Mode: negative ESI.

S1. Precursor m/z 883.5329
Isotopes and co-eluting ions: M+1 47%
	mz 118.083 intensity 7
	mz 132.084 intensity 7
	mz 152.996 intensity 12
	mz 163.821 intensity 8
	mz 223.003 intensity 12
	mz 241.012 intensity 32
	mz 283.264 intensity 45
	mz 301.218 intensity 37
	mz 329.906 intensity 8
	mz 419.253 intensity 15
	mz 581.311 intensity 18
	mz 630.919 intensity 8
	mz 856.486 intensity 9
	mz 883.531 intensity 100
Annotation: Lipid: PI 18:0_20:5 (C47H81O13P, [M-H]-). It comes off at 543 s. Energy setting: 30.
Peak assignments: 152.996 C3H6O5P-; 241.012 C6H10O8P-; 283.264 C18H35O2-; 581.311 C27H50O11P-; 883.531 C47H80O13P- (precursor)

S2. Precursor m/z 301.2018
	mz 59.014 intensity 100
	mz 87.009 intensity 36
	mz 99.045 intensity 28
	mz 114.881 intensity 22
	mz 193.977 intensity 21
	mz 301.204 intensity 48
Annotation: The ion is C16H29O5-. Estimated probability 0.93. It comes off at 543 s. Energy setting: 30.
Peak assignments: 59.014 C2H3O2-; 87.009 C3H3O3-; 99.045 C5H7O2-; 301.204 C16H29O5- (precursor)

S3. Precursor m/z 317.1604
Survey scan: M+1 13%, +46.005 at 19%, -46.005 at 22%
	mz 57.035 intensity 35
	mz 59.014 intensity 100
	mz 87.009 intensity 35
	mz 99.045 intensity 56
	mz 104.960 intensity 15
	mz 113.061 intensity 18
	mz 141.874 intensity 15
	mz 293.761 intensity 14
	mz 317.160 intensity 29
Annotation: The ion is C15H25O7-. Estimated probability 0.92. It comes off at 544 s. Energy setting: 30.
Peak assignments: 57.035 C3H5O-; 59.014 C2H3O2-; 87.009 C3H3O3-; 99.045 C5H7O2-; 113.061 C6H9O2-; 317.160 C15H25O7- (precursor)

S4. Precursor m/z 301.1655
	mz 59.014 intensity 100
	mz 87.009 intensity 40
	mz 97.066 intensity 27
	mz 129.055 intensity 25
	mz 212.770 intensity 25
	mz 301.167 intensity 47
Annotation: The ion is C15H25O6-. Estimated probability 0.99. It comes off at 544 s. Energy setting: 30.
Peak assignments: 59.014 C2H3O2-; 87.009 C3H3O3-; 97.066 C6H9O-; 129.055 C6H9O3-; 301.167 C15H25O6- (precursor)

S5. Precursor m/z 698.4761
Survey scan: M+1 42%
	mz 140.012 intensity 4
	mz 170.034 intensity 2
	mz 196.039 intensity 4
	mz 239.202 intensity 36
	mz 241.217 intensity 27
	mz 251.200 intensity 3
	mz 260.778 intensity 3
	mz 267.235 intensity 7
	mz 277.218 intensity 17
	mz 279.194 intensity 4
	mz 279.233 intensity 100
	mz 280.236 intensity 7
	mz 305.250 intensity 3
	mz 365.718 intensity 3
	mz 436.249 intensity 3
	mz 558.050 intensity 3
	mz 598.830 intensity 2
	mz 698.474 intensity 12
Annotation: Level 3: PE 33:3 | C38H70NO8P | [M-H]-. It comes off at 544 s. Energy setting: 30.
Peak assignments: 140.012 C2H7NO4P-; 239.202 C15H27O2-; 241.217 C15H29O2-; 277.218 C18H29O2-; 279.233 C18H31O2-; 698.474 C38H69NO8P- (precursor)

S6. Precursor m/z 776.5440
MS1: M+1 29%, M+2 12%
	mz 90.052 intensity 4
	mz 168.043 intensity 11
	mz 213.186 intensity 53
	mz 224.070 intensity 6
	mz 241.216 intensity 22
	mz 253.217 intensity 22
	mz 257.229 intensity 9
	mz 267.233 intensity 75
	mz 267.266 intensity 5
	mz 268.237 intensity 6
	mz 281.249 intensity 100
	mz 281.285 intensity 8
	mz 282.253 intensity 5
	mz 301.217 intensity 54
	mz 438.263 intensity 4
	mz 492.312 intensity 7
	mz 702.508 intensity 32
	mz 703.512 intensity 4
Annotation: phosphatidylcholine; PC 31:1; C39H76NO8P; [M+CH3COO]-. It comes off at 544 s. Energy setting: 30.
Peak assignments: 168.043 C4H11NO4P-; 213.186 C13H25O2-; 224.070 C7H15NO5P-; 241.216 C15H29O2-; 253.217 C16H29O2-; 267.233 C17H31O2-; 281.249 C18H33O2-; 281.285 C19H37O-; 301.217 C20H29O2-; 438.263 C20H41NO7P-; 702.508 C38H73NO8P-

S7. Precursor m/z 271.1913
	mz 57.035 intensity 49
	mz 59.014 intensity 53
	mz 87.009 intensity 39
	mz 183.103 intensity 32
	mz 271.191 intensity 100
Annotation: The ion is C15H27O4-. Estimated probability 0.97. It comes off at 544 s. Energy setting: 30.
Peak assignments: 57.035 C3H5O-; 59.014 C2H3O2-; 87.009 C3H3O3-; 183.103 C10H15O3-; 271.191 C15H27O4- (precursor)

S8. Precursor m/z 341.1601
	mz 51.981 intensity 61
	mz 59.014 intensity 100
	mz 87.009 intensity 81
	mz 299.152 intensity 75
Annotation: The ion is C17H25O7-. Estimated probability 0.92. It comes off at 544 s. Energy setting: 30.
Peak assignments: 59.014 C2H3O2-; 87.009 C3H3O3-

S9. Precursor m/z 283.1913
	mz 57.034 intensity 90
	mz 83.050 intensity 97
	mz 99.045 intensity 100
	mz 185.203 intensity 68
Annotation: The ion is C16H27O4-. Estimated probability 0.95. It comes off at 544 s. Energy setting: 30.
Peak assignments: 57.034 C3H5O-; 83.050 C5H7O-; 99.045 C5H7O2-

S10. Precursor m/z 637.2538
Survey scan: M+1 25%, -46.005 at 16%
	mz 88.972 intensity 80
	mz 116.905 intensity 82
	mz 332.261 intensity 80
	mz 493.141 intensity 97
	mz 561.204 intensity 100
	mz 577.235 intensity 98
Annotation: Formula only (level 4): ion C35H39F2N2O5S-; adduct uncertain. It comes off at 544 s. Energy setting: 30.
Peak assignments: 493.141 C27H23F2N2O3S-; 561.204 C32H31F2N2O3S-; 577.235 C33H35F2N2O3S-

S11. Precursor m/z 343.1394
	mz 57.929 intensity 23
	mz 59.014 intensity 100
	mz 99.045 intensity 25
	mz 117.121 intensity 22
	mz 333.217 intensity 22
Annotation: The ion is C16H23O8-. Estimated probability 0.93. It comes off at 545 s. Energy setting: 30.
Peak assignments: 59.014 C2H3O2-; 99.045 C5H7O2-

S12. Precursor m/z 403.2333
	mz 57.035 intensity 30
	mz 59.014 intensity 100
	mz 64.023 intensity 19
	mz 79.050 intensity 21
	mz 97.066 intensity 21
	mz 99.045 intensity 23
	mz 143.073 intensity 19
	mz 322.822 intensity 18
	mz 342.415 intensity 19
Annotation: The ion is C20H35O8-. Estimated probability 0.95. It comes off at 545 s. Energy setting: 30.
Peak assignments: 57.035 C3H5O-; 59.014 C2H3O2-; 97.066 C6H9O-; 99.045 C5H7O2-

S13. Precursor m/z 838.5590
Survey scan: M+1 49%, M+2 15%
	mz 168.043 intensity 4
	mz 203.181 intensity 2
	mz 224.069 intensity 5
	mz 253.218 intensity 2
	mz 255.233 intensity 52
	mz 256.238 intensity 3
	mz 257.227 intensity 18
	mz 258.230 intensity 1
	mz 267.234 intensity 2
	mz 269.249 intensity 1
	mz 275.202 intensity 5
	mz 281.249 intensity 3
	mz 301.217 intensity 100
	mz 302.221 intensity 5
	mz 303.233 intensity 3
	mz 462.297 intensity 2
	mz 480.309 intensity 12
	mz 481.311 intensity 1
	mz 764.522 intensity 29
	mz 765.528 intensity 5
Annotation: Lipid: PC 16:0_20:5 (C44H78NO8P, [M+CH3COO]-). It comes off at 545 s. Energy setting: 30.
Peak assignments: 168.043 C4H11NO4P-; 224.069 C7H15NO5P-; 255.233 C16H31O2-; 257.227 C19H29-; 275.202 C18H27O2-; 301.217 C20H29O2-; 480.309 C23H47NO7P-; 764.522 C43H75NO8P-

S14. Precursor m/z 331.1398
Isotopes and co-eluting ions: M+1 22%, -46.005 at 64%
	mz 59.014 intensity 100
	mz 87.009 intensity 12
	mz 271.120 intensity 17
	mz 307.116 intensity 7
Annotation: The ion is C15H23O8-. Estimated probability 0.99. It comes off at 545 s. Energy setting: 30.
Peak assignments: 59.014 C2H3O2-; 87.009 C3H3O3-

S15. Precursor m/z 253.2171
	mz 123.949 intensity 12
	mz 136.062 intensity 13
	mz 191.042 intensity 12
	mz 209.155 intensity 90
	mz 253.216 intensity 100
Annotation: The ion is C16H29O2-. May be an in-source fragment. Estimated probability 1.00. It comes off at 546 s. Energy setting: 30.
Peak assignments: 209.155 C13H21O2-; 253.216 C16H29O2- (precursor)

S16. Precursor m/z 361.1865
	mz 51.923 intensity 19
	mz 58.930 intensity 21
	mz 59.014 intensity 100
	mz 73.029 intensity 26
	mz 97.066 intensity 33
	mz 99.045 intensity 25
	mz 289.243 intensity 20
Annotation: The ion is C17H29O8-. Estimated probability 1.00. It comes off at 546 s. Energy setting: 30.
Peak assignments: 59.014 C2H3O2-; 73.029 C3H5O2-; 97.066 C6H9O-; 99.045 C5H7O2-

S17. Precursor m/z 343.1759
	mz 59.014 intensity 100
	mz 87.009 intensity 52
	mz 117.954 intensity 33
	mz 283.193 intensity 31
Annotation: The ion is C17H27O7-. Estimated probability 0.94. It comes off at 546 s. Energy setting: 30.
Peak assignments: 59.014 C2H3O2-; 87.009 C3H3O3-

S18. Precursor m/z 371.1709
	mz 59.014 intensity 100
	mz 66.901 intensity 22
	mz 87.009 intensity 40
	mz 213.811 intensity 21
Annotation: The ion is C18H27O8-. Estimated probability 0.91. It comes off at 546 s. Energy setting: 30.
Peak assignments: 59.014 C2H3O2-; 87.009 C3H3O3-

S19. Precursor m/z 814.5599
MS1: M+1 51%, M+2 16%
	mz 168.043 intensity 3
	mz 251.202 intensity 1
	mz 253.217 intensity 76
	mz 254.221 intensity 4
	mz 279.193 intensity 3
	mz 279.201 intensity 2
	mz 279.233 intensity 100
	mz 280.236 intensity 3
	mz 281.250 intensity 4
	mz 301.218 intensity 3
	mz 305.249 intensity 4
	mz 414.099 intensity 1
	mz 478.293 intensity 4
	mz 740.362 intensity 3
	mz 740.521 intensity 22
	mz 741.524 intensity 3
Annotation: PC 16:1_18:2, C42H78NO8P, [M+CH3COO]-; phosphatidylcholine by its class-specific fragments. It comes off at 546 s. Energy setting: 30.
Peak assignments: 253.217 C16H29O2-; 279.233 C18H31O2-; 305.249 C20H33O2-; 478.293 C23H45NO7P-; 740.521 C41H75NO8P-

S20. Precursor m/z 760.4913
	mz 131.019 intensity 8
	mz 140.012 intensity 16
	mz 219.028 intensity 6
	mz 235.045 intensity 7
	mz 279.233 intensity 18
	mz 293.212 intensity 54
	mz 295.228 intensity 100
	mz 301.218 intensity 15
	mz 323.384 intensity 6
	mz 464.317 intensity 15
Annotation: Likely formula C43H72NO8P ([M-H]-, ion C43H71NO8P-). Estimated probability 0.93. It comes off at 546 s. Energy setting: 30.
Peak assignments: 140.012 C2H7NO4P-; 219.028 C4H12O8P-; 279.233 C18H31O2-; 293.212 C18H29O3-; 295.228 C18H31O3-; 301.218 C20H29O2-; 464.317 C30H42NO3-

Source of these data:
Source: Caenorhabditis elegans
Instrument: Thermo Orbitrap ID-X Tribrid
Sample metadata: medium: NGM plates with OP50, 51 mM NaCl; genotype: wild type; time: day 1 adult; material: whole worms (day 1 adults); method: negative mode lipidomics, C18; sample source: C.Elegans tissue
Data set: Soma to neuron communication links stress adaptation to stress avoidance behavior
